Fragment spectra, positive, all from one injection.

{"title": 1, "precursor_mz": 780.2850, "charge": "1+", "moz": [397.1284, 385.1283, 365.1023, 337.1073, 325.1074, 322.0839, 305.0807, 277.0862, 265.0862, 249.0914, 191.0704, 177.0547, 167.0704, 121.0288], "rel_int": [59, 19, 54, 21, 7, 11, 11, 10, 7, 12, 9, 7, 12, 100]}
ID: Unknown. It comes off at 6.6 min.

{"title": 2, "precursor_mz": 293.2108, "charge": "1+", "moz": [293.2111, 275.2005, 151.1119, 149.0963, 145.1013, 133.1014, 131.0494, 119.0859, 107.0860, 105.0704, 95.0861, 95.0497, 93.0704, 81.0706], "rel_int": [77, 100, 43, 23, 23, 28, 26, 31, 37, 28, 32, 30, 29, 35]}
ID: Ion formula C18H29O3+; adduct and structure open. It comes off at 6.3 min.
Assigned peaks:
- 293.2111 C18H29O3+ (precursor)
- 275.2005 C18H27O2+ (H2O lost)
- 151.1119 C10H15O+
- 149.0963 C10H13O+
- 145.1013 C11H13+
- 133.1014 C10H13+
- 131.0494 C9H7O+
- 119.0859 C9H11+
- 107.0860 C8H11+
- 105.0704 C8H9+
- 95.0861 C7H11+
- 95.0497 C6H7O+
- 93.0704 C7H9+
- 81.0706 C6H9+

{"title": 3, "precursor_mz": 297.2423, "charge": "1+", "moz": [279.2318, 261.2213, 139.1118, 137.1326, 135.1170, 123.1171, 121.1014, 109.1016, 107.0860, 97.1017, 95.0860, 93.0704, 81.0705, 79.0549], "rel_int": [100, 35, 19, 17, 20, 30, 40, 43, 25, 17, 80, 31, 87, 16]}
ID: Ion formula C18H33O3+; adduct and structure open. It comes off at 6.7 min.
Assigned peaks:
- 279.2318 C18H31O2+ (H2O lost)
- 261.2213 C18H29O+ (2 H2O lost)
- 139.1118 C9H15O+
- 137.1326 C10H17+
- 135.1170 C10H15+
- 123.1171 C9H15+
- 121.1014 C9H13+
- 109.1016 C8H13+
- 107.0860 C8H11+
- 97.1017 C7H13+
- 95.0860 C7H11+
- 93.0704 C7H9+
- 81.0705 C6H9+
- 79.0549 C6H7+

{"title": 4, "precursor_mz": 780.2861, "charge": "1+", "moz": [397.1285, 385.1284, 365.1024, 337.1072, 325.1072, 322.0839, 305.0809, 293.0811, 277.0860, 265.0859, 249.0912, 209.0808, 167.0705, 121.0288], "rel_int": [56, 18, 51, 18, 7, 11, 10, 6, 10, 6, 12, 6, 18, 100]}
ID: Unassigned. It comes off at 6.5 min.

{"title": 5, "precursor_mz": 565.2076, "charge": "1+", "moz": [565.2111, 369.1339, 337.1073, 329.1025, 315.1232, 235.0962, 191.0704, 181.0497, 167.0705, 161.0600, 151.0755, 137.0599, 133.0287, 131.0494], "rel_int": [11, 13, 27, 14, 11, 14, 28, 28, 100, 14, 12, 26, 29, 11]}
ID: Ion formula C31H33O10+; adduct and structure open. It comes off at 6.3 min.
Assigned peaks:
- 565.2111 C31H33O10+ (precursor)
- 369.1339 C21H21O6+
- 337.1073 C20H17O5+
- 329.1025 C18H17O6+
- 315.1232 C18H19O5+
- 235.0962 C13H15O4+
- 191.0704 C11H11O3+
- 181.0497 C9H9O4+
- 167.0705 C9H11O3+
- 161.0600 C10H9O2+
- 151.0755 C9H11O2+
- 137.0599 C8H9O2+
- 133.0287 C8H5O2+
- 131.0494 C9H7O+

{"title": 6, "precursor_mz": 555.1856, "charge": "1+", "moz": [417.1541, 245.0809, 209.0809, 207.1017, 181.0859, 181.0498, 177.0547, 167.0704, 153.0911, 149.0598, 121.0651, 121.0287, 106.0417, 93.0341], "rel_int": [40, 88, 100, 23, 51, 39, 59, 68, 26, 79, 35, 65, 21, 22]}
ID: Ion C29H31O11+, likely [M+H]+ of C29H30O11; structure open. It comes off at 6.6 min.
Assigned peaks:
- 417.1541 C22H25O8+
- 245.0809 C14H13O4+
- 209.0809 C11H13O4+
- 207.1017 C12H15O3+
- 181.0859 C10H13O3+
- 181.0498 C9H9O4+
- 177.0547 C10H9O3+
- 167.0704 C9H11O3+
- 153.0911 C9H13O2+
- 149.0598 C9H9O2+
- 121.0651 C8H9O+
- 121.0287 C7H5O2+
- 106.0417 C7H6O+•
- 93.0341 C6H5O+

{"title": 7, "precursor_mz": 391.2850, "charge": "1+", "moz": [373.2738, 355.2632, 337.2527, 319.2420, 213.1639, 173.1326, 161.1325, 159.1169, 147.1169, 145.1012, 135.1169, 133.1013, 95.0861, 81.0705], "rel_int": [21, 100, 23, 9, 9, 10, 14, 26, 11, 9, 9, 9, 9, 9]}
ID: Ion C24H39O4+, likely [M+H]+ of C24H38O4; structure open. Likely class: Steroids and steroid derivatives. It comes off at 6.6 min.
Structure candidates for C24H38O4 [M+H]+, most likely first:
- CC(CCC(=O)O)C1CCC2C3CC(=O)C4CC(O)CCC4(C)C3CCC12C, p=0.09
- 3beta,7beta-Dihydroxychol-5-en-24-oic Acid, CC(CCC(=O)O)C1CCC2C3C(O)C=C4CC(O)CCC4(C)C3CCC12C, p=0.05
- other, p=0.86
Assigned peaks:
- 373.2738 C24H37O3+ (H2O lost)
- 355.2632 C24H35O2+ (2 H2O lost)
- 337.2527 C24H33O+ (3 H2O lost)
- 319.2420 C24H31+ (H8O4 lost)
- 213.1639 C16H21+
- 173.1326 C13H17+
- 161.1325 C12H17+
- 159.1169 C12H15+
- 147.1169 C11H15+
- 145.1012 C11H13+
- 135.1169 C10H15+
- 133.1013 C10H13+
- 95.0861 C7H11+
- 81.0705 C6H9+

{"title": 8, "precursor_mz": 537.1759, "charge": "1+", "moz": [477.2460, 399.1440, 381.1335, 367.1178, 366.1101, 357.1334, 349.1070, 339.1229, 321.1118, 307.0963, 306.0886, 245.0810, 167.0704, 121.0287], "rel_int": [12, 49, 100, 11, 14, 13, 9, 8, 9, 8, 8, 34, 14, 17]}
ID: Ion formula C29H29O10+; adduct and structure open. It comes off at 6.5 min.
Assigned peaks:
- 399.1440 C22H23O7+
- 381.1335 C22H21O6+
- 367.1178 C21H19O6+
- 366.1101 C21H18O6+•
- 357.1334 C20H21O6+
- 349.1070 C21H17O5+
- 339.1229 C20H19O5+
- 321.1118 C20H17O4+
- 307.0963 C19H15O4+
- 245.0810 C14H13O4+
- 167.0704 C9H11O3+
- 121.0287 C7H5O2+

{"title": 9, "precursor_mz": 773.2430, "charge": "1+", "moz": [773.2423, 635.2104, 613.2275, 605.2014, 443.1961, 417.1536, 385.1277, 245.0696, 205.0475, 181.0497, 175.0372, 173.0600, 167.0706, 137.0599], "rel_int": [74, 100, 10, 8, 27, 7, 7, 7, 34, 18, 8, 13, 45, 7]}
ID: Unknown. It comes off at 6.5 min.

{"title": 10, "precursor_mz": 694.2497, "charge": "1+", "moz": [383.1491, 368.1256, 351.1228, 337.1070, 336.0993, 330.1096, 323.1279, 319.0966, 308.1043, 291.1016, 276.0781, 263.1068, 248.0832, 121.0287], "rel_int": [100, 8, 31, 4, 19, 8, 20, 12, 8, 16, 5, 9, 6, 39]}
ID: Ion C36H40NO13+, likely [M+NH4]+ of C36H36O13; structure open. It comes off at 6.3 min.
Assigned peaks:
- 383.1491 C22H23O6+
- 351.1228 C21H19O5+
- 337.1070 C20H17O5+
- 336.0993 C20H16O5+•
- 323.1279 C20H19O4+
- 319.0966 C20H15O4+
- 291.1016 C19H15O3+
- 263.1068 C18H15O2+
- 121.0287 C7H5O2+

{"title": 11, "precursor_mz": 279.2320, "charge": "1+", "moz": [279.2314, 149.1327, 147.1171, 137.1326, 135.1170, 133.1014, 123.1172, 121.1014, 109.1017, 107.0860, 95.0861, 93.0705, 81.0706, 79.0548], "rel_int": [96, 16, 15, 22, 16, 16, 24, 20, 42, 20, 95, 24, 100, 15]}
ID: C18H30O2, seen as [M+H]+: FA 18:3. Double-bond position and branching are not determined. It comes off at 6.7 min.
Assigned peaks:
- 279.2314 C18H31O2+ (precursor)
- 149.1327 C11H17+
- 147.1171 C11H15+
- 137.1326 C10H17+
- 135.1170 C10H15+
- 133.1014 C10H13+
- 123.1172 C9H15+
- 121.1014 C9H13+
- 109.1017 C8H13+
- 107.0860 C8H11+
- 95.0861 C7H11+
- 93.0705 C7H9+
- 81.0706 C6H9+
- 79.0548 C6H7+

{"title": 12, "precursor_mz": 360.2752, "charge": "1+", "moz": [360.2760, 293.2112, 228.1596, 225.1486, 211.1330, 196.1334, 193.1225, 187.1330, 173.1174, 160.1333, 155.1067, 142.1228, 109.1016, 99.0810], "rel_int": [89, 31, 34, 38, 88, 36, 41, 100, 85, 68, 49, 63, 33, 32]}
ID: Ion C19H38NO5+, likely [M+H]+ of C19H37NO5; structure open. It comes off at 6.2 min.
Assigned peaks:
- 360.2760 C19H38NO5+ (precursor)
- 293.2112 C18H29O3+ (CH9NO2 lost)
- 228.1596 C12H22NO3+
- 196.1334 C11H18NO2+
- 193.1225 C12H17O2+
- 187.1330 C10H19O3+
- 173.1174 C9H17O3+
- 160.1333 C8H18NO2+
- 155.1067 C9H15O2+
- 142.1228 C8H16NO+
- 109.1016 C8H13+
- 99.0810 C6H11O+

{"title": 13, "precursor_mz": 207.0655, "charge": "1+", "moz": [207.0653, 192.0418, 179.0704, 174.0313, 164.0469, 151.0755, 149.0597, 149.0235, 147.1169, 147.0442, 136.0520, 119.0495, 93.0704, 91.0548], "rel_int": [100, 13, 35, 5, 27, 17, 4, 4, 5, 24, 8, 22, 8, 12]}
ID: Ion formula C11H11O4+; adduct and structure open. It comes off at 6.6 min.
Assigned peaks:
- 207.0653 C11H11O4+ (precursor)
- 192.0418 C10H8O4+•
- 179.0704 C10H11O3+ (CO lost)
- 174.0313 C10H6O3+•
- 164.0469 C9H8O3+•
- 151.0755 C9H11O2+ (C2O2 lost)
- 149.0597 C9H9O2+ (C2H2O2 lost)
- 149.0235 C8H5O3+ (C3H6O lost)
- 147.0442 C9H7O2+ (C2H4O2 lost)
- 136.0520 C8H8O2+•
- 119.0495 C8H7O+ (C3H4O3 lost)
- 93.0704 C7H9+
- 91.0548 C7H7+

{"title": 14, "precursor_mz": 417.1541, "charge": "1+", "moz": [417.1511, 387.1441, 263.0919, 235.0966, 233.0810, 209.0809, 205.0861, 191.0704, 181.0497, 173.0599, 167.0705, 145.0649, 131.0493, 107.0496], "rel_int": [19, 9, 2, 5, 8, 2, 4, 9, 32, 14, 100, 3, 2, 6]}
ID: Ion formula C22H25O8+; adduct and structure open. Likely class: Furanoid lignans. It comes off at 6.3 min.
Assigned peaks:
- 417.1511 C22H25O8+ (precursor)
- 387.1441 C21H23O7+ (CH2O lost)
- 235.0966 C13H15O4+
- 233.0810 C13H13O4+
- 205.0861 C12H13O3+
- 191.0704 C11H11O3+
- 181.0497 C9H9O4+
- 173.0599 C11H9O2+
- 167.0705 C9H11O3+
- 107.0496 C7H7O+

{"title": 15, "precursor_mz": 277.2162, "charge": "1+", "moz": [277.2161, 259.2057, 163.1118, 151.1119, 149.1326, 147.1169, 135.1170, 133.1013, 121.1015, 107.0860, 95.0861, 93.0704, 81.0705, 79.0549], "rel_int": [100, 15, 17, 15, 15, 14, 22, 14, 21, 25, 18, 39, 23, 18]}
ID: Ion formula C18H29O2+; adduct and structure open. It comes off at 6.4 min.
Assigned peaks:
- 277.2161 C18H29O2+ (precursor)
- 259.2057 C18H27O+ (H2O lost)
- 163.1118 C11H15O+
- 151.1119 C10H15O+
- 149.1326 C11H17+
- 147.1169 C11H15+
- 135.1170 C10H15+
- 133.1013 C10H13+
- 121.1015 C9H13+
- 107.0860 C8H11+
- 95.0861 C7H11+
- 93.0704 C7H9+
- 81.0705 C6H9+
- 79.0549 C6H7+

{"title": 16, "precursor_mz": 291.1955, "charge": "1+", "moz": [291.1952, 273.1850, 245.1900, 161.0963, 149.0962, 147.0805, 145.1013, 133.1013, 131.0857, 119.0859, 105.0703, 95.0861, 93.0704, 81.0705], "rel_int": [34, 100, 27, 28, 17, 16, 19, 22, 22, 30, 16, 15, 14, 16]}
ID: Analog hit: 8-[3-oxo-2-[(E)-pent-2-enyl]cyclopenten-1-yl]octanoic acid | CCC=CCC1=C(CCCCCCCC(=O)O)CCC1=O | [M+H]+ | delta -2.0157 | -H2. So [M+H]+ of C18H26O3. Probably two fewer hydrogens (one more ring or double bond); the site is not known. Treat the relationship as a lead only. It comes off at 6.7 min.
Assigned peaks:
- 291.1952 C18H27O3+ (precursor)
- 273.1850 C18H25O2+ (H2O lost)
- 245.1900 C17H25O+ (CH2O2 lost)
- 161.0963 C11H13O+
- 149.0962 C10H13O+
- 147.0805 C10H11O+
- 145.1013 C11H13+
- 133.1013 C10H13+
- 131.0857 C10H11+
- 119.0859 C9H11+
- 105.0703 C8H9+
- 95.0861 C7H11+
- 93.0704 C7H9+
- 81.0705 C6H9+

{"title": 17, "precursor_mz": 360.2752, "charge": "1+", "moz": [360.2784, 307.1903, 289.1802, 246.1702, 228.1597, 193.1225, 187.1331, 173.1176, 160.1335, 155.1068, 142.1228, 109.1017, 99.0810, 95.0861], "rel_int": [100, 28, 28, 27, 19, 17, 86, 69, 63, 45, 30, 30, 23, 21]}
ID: No annotation. It comes off at 6.3 min.

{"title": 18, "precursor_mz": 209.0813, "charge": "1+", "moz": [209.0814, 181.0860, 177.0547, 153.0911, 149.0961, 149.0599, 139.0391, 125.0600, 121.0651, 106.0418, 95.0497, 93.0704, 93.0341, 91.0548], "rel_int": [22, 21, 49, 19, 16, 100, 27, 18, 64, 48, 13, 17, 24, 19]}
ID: Ion formula C11H13O4+; adduct and structure open. It comes off at 6.3 min.
Assigned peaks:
- 209.0814 C11H13O4+ (precursor)
- 181.0860 C10H13O3+ (CO lost)
- 177.0547 C10H9O3+ (CH4O lost)
- 153.0911 C9H13O2+ (C2O2 lost)
- 149.0599 C9H9O2+ (C2H4O2 lost)
- 139.0391 C7H7O3+ (C4H6O lost)
- 125.0600 C7H9O2+ (C4H4O2 lost)
- 121.0651 C8H9O+ (C3H4O3 lost)
- 106.0418 C7H6O+•
- 95.0497 C6H7O+
- 93.0704 C7H9+
- 93.0341 C6H5O+
- 91.0548 C7H7+

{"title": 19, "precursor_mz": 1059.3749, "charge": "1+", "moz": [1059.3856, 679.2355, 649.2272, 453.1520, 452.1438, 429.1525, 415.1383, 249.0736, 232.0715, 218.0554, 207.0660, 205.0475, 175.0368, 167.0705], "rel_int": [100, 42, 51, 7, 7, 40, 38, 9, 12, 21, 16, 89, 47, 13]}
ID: No confident match or formula. It comes off at 6.5 min.

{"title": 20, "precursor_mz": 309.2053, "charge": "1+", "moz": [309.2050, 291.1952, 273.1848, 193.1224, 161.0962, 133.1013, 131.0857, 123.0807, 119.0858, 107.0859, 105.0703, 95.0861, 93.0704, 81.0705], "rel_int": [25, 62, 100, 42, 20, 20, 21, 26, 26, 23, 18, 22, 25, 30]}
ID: Ion formula C18H29O4+; adduct and structure open. It comes off at 6.6 min.
Assigned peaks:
- 309.2050 C18H29O4+ (precursor)
- 291.1952 C18H27O3+ (H2O lost)
- 273.1848 C18H25O2+ (2 H2O lost)
- 193.1224 C12H17O2+
- 161.0962 C11H13O+
- 133.1013 C10H13+
- 131.0857 C10H11+
- 123.0807 C8H11O+
- 119.0858 C9H11+
- 107.0859 C8H11+
- 105.0703 C8H9+
- 95.0861 C7H11+
- 93.0704 C7H9+
- 81.0705 C6H9+

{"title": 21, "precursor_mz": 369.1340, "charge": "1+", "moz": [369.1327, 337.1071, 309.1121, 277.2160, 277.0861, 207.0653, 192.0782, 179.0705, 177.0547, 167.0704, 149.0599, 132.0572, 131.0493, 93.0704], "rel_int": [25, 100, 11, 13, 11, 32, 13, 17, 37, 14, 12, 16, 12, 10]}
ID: Ion formula C21H21O6+; adduct and structure open. It comes off at 6.3 min.
Assigned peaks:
- 369.1327 C21H21O6+ (precursor)
- 337.1071 C20H17O5+ (CH4O lost)
- 309.1121 C19H17O4+ (C2H4O2 lost)
- 277.0861 C18H13O3+ (C3H8O3 lost)
- 207.0653 C11H11O4+
- 192.0782 C11H12O3+•
- 179.0705 C10H11O3+
- 177.0547 C10H9O3+
- 167.0704 C9H11O3+
- 149.0599 C9H9O2+
- 132.0572 C9H8O+•
- 131.0493 C9H7O+
- 93.0704 C7H9+

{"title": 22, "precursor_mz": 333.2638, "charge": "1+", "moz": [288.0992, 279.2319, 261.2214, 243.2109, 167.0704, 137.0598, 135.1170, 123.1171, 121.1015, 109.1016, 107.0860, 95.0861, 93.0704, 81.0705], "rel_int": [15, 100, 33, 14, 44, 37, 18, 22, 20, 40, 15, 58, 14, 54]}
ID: Ion C18H37O5+, likely [M+H]+ of C18H36O5; structure open. Likely class: Fatty Acyls. It comes off at 6.4 min.
Assigned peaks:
- 279.2319 C18H31O2+ (3 H2O lost)
- 261.2214 C18H29O+ (H8O4 lost)
- 243.2109 C18H27+ (H10O5 lost)
- 137.0598 C8H9O2+
- 135.1170 C10H15+
- 123.1171 C9H15+
- 121.1015 C9H13+
- 109.1016 C8H13+
- 107.0860 C8H11+
- 95.0861 C7H11+
- 93.0704 C7H9+
- 81.0705 C6H9+

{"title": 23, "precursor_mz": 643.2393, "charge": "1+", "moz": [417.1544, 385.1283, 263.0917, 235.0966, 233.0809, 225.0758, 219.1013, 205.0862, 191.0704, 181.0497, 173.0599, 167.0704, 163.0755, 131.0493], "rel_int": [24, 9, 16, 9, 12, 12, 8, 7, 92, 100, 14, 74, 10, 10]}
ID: Putatively HDPP-syringaresinol (C33H38O13, [M+H]+): C(O)C(Oc1c(OC)cc(C2OCC3C(c4cc(OC)c(O)c(OC)c4)OCC23)cc1OC)C(=O)c1cc(OC)c(O)c(OC)c1. It comes off at 6.4 min.
Assigned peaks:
- 417.1544 C22H25O8+
- 385.1283 C21H21O7+
- 263.0917 C14H15O5+
- 235.0966 C13H15O4+
- 233.0809 C13H13O4+
- 225.0758 C11H13O5+ from *C(CO)C(=O)c1cc(OC)c(O)c(OC)c1
- 219.1013 C13H15O3+
- 205.0862 C12H13O3+
- 191.0704 C11H11O3+
- 181.0497 C9H9O4+ from *C(=O)c1cc(OC)c(O)c(OC)c1
- 173.0599 C11H9O2+
- 167.0704 C9H11O3+
- 163.0755 C10H11O2+
- 131.0493 C9H7O+

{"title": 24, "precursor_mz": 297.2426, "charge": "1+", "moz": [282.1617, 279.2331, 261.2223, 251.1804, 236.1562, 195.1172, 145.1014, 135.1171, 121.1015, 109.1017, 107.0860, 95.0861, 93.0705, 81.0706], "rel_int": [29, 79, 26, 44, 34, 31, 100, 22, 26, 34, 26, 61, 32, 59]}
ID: Ion formula C18H33O3+; adduct and structure open. It comes off at 6.4 min.
Assigned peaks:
- 279.2331 C18H31O2+ (H2O lost)
- 261.2223 C18H29O+ (2 H2O lost)
- 145.1014 C11H13+
- 135.1171 C10H15+
- 121.1015 C9H13+
- 109.1017 C8H13+
- 107.0860 C8H11+
- 95.0861 C7H11+
- 93.0705 C7H9+
- 81.0706 C6H9+

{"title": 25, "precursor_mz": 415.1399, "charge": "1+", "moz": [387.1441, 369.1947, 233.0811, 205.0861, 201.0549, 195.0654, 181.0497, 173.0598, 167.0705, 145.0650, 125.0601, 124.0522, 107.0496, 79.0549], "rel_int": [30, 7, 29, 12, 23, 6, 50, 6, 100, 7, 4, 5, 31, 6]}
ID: Ion formula C22H23O8+; adduct and structure open. It comes off at 6.5 min.
Structure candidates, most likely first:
- COc1cc(C=C(C=O)C(C=O)=Cc2cc(OC)c(O)c(OC)c2)cc(OC)c1O as [M+H]+, p=0.19
- C=C(C(=O)c1cc(OC)c(O)c(OC)c1)C(CO)C(=O)c1cc(OC)c(O)c(OC)c1 as [M+H-H2O]+, p=0.07
- COc1cc(C2OC(=O)C3C(c4cc(OC)c(O)c(OC)c4)OCC23)cc(OC)c1O as [M+H-H2O]+ (in silico), p=0.04
- other, p=0.70
Assigned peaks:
- 387.1441 C21H23O7+ (CO lost)
- 233.0811 C13H13O4+
- 205.0861 C12H13O3+
- 201.0549 C12H9O3+
- 195.0654 C10H11O4+
- 181.0497 C9H9O4+
- 173.0598 C11H9O2+
- 167.0705 C9H11O3+
- 145.0650 C10H9O+
- 107.0496 C7H7O+
- 79.0549 C6H7+

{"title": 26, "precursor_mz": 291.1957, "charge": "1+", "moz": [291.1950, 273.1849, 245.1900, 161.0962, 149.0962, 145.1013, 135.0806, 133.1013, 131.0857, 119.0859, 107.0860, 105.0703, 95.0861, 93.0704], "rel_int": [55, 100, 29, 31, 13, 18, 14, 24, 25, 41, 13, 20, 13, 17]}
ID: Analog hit: 8-[3-oxo-2-[(E)-pent-2-enyl]cyclopenten-1-yl]octanoic acid | CCC=CCC1=C(CCCCCCCC(=O)O)CCC1=O | [M+H]+ | delta -2.0157 | -H2. That gives C18H26O3 ([M+H]+). Suggests two fewer hydrogens (one more ring or double bond). The formula is firmer than the structure. It comes off at 6.5 min.
Assigned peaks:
- 291.1950 C18H27O3+ (precursor)
- 273.1849 C18H25O2+ (H2O lost)
- 245.1900 C17H25O+ (CH2O2 lost)
- 161.0962 C11H13O+
- 149.0962 C10H13O+
- 145.1013 C11H13+
- 135.0806 C9H11O+
- 133.1013 C10H13+
- 131.0857 C10H11+
- 119.0859 C9H11+
- 107.0860 C8H11+
- 105.0703 C8H9+
- 95.0861 C7H11+
- 93.0704 C7H9+

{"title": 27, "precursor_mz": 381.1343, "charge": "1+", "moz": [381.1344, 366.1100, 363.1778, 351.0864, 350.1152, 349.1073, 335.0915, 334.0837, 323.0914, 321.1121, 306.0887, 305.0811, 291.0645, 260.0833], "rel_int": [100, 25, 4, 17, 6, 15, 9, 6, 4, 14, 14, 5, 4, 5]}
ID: Ion formula C22H21O6+; adduct and structure open. It comes off at 6.3 min.
Assigned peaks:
- 381.1344 C22H21O6+ (precursor)
- 366.1100 C21H18O6+•
- 351.0864 C20H15O6+ (C2H6 lost)
- 350.1152 C21H18O5+•
- 349.1073 C21H17O5+ (CH4O lost)
- 335.0915 C20H15O5+ (C2H6O lost)
- 334.0837 C20H14O5+•
- 323.0914 C19H15O5+ (C3H6O lost)
- 321.1121 C20H17O4+ (C2H4O2 lost)
- 306.0887 C19H14O4+•
- 305.0811 C19H13O4+ (C3H8O2 lost)
- 260.0833 C18H12O2+•

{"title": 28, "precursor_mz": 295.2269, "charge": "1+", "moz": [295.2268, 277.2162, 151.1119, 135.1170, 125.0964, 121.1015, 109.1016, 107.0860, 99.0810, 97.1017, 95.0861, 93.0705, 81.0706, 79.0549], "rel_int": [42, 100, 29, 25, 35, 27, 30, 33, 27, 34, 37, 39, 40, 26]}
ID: Ion formula C18H31O3+; adduct and structure open. It comes off at 6.5 min.
Assigned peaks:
- 295.2268 C18H31O3+ (precursor)
- 277.2162 C18H29O2+ (H2O lost)
- 151.1119 C10H15O+
- 135.1170 C10H15+
- 125.0964 C8H13O+
- 121.1015 C9H13+
- 109.1016 C8H13+
- 107.0860 C8H11+
- 99.0810 C6H11O+
- 97.1017 C7H13+
- 95.0861 C7H11+
- 93.0705 C7H9+
- 81.0706 C6H9+
- 79.0549 C6H7+

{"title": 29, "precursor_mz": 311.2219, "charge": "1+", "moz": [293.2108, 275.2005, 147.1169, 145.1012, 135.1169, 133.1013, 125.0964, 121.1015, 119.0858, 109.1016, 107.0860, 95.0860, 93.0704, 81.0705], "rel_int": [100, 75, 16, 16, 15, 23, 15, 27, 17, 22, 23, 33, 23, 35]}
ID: Ion formula C18H31O4+; adduct and structure open. It comes off at 6.3 min.
Assigned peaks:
- 293.2108 C18H29O3+ (H2O lost)
- 275.2005 C18H27O2+ (2 H2O lost)
- 147.1169 C11H15+
- 145.1012 C11H13+
- 135.1169 C10H15+
- 133.1013 C10H13+
- 125.0964 C8H13O+
- 121.1015 C9H13+
- 119.0858 C9H11+
- 109.1016 C8H13+
- 107.0860 C8H11+
- 95.0860 C7H11+
- 93.0704 C7H9+
- 81.0705 C6H9+

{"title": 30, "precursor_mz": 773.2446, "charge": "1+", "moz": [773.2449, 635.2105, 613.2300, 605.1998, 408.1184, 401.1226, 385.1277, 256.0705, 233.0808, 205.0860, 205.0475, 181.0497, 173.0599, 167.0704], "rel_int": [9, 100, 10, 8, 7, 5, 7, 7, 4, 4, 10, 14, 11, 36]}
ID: No annotation. It comes off at 6.6 min.

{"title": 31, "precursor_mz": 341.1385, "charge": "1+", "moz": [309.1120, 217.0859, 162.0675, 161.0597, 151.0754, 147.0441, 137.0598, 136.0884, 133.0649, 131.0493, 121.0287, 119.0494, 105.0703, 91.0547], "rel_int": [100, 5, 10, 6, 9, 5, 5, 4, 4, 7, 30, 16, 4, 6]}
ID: Ion formula C20H21O5+; adduct and structure open. It comes off at 6.4 min.
Assigned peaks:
- 309.1120 C19H17O4+ (CH4O lost)
- 217.0859 C13H13O3+
- 161.0597 C10H9O2+
- 151.0754 C9H11O2+
- 147.0441 C9H7O2+
- 137.0598 C8H9O2+
- 131.0493 C9H7O+
- 121.0287 C7H5O2+
- 119.0494 C8H7O+
- 105.0703 C8H9+
- 91.0547 C7H7+

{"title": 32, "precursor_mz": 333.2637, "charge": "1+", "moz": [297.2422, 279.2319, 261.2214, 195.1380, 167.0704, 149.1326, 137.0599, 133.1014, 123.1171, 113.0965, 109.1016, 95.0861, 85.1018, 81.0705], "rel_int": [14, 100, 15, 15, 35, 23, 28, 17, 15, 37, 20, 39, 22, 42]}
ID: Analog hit: FA 18:1;O2 | [M+H]+ | delta +18.0106 | +H2O. That gives C18H37O5+. The formula is firmer than the structure. It comes off at 6.5 min.
Assigned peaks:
- 297.2422 C18H33O3+ (2 H2O lost)
- 279.2319 C18H31O2+ (3 H2O lost)
- 261.2214 C18H29O+ (H8O4 lost)
- 149.1326 C11H17+
- 133.1014 C10H13+
- 123.1171 C9H15+
- 113.0965 C7H13O+
- 109.1016 C8H13+
- 95.0861 C7H11+
- 85.1018 C6H13+
- 81.0705 C6H9+

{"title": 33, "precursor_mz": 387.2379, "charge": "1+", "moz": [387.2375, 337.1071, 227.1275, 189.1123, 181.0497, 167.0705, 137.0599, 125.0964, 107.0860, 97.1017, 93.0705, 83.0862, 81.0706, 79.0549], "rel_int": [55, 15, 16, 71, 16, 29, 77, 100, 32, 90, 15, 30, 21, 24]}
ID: Ion formula C20H35O7+; adduct and structure open. It comes off at 6.5 min.
Assigned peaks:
- 387.2375 C20H35O7+ (precursor)
- 227.1275 C12H19O4+
- 189.1123 C9H17O4+
- 181.0497 C9H9O4+
- 167.0705 C9H11O3+
- 137.0599 C8H9O2+
- 125.0964 C8H13O+
- 107.0860 C8H11+
- 97.1017 C7H13+
- 93.0705 C7H9+
- 83.0862 C6H11+
- 81.0706 C6H9+
- 79.0549 C6H7+

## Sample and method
Source: Mus musculus
Instrument: Q Exactive
Preparation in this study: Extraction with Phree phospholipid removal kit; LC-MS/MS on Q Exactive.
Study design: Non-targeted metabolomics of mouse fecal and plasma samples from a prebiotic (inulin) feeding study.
Extract: Phree phospholipid removal kit
Treatment: inulin prebiotic
Title: Plasma and Fecal Samples
Repository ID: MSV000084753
